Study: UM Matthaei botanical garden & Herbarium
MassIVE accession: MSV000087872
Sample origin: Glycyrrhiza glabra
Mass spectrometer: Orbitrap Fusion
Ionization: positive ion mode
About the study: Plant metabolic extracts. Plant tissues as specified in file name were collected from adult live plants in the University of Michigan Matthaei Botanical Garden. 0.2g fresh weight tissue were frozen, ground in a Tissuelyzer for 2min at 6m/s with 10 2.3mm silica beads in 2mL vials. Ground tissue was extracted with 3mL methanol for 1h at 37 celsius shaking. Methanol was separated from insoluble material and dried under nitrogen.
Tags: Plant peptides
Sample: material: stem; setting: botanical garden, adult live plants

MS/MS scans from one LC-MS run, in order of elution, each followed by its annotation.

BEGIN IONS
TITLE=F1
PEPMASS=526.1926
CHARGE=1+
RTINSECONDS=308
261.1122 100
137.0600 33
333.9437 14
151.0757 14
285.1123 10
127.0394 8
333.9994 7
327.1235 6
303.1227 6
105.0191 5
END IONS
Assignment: Ion C24H32NO12+, likely [M+NH4]+ of C24H28O12; structure open. (p = 0.97).
Annotated peaks: m/z 105.0191 C3H5O4+ | m/z 127.0394 C6H7O3+ | m/z 137.0600 C8H9O2+ | m/z 151.0757 C9H11O2+ | m/z 261.1122 C15H17O4+ | m/z 285.1123 C17H17O4+ | m/z 303.1227 C17H19O5+ | m/z 327.1235 C19H19O5+

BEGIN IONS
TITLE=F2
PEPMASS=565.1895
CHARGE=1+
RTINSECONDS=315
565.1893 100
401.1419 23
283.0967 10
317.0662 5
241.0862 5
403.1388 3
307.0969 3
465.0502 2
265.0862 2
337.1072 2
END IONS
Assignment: Ion C25H34NaO13+, likely [M+Na]+ of C25H34O13; structure open. (p = 0.95).
Annotated peaks: m/z 241.0862 C15H13O3+ | m/z 265.0862 C17H13O3+ | m/z 283.0967 C17H15O4+ | m/z 307.0969 C19H15O4+ | m/z 317.0662 C16H13O7+ | m/z 401.1419 C16H26NaO10+ | m/z 565.1893 precursor

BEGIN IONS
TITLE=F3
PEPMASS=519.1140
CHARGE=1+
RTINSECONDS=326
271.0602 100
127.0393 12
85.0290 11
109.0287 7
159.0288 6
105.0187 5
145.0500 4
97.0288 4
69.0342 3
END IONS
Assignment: Ion formula C24H23O13+; adduct and structure open. (p = 1.00).
Annotated peaks: m/z 85.0290 C4H5O2+ | m/z 105.0187 C3H5O4+ | m/z 109.0287 C6H5O2+ | m/z 127.0393 C6H7O3+ | m/z 145.0500 C6H9O4+ | m/z 159.0288 C6H7O5+ | m/z 271.0602 C15H11O5+

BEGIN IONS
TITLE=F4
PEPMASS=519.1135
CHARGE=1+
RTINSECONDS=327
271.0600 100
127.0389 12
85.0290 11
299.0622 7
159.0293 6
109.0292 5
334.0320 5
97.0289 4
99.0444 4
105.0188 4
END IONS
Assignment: Ion C24H23O13+, likely [M+H]+ of C24H22O13; structure open. (p = 0.98).
Annotated peaks: m/z 85.0290 C4H5O2+ | m/z 109.0292 C6H5O2+ | m/z 127.0389 C6H7O3+ | m/z 159.0293 C6H7O5+ | m/z 271.0600 C15H11O5+ | m/z 299.0622 C9H15O11+

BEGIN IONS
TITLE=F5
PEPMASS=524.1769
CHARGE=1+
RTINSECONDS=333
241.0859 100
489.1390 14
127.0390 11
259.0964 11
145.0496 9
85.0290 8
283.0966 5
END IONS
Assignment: Ion C24H30NO12+, likely [M+NH4]+ of C24H26O12; structure open. (p = 0.99).
Annotated peaks: m/z 85.0290 C4H5O2+ | m/z 127.0390 C6H7O3+ | m/z 145.0496 C6H9O4+ | m/z 241.0859 C15H13O3+ | m/z 259.0964 C15H15O4+ | m/z 283.0966 C17H15O4+ | m/z 489.1390 C24H25O11+
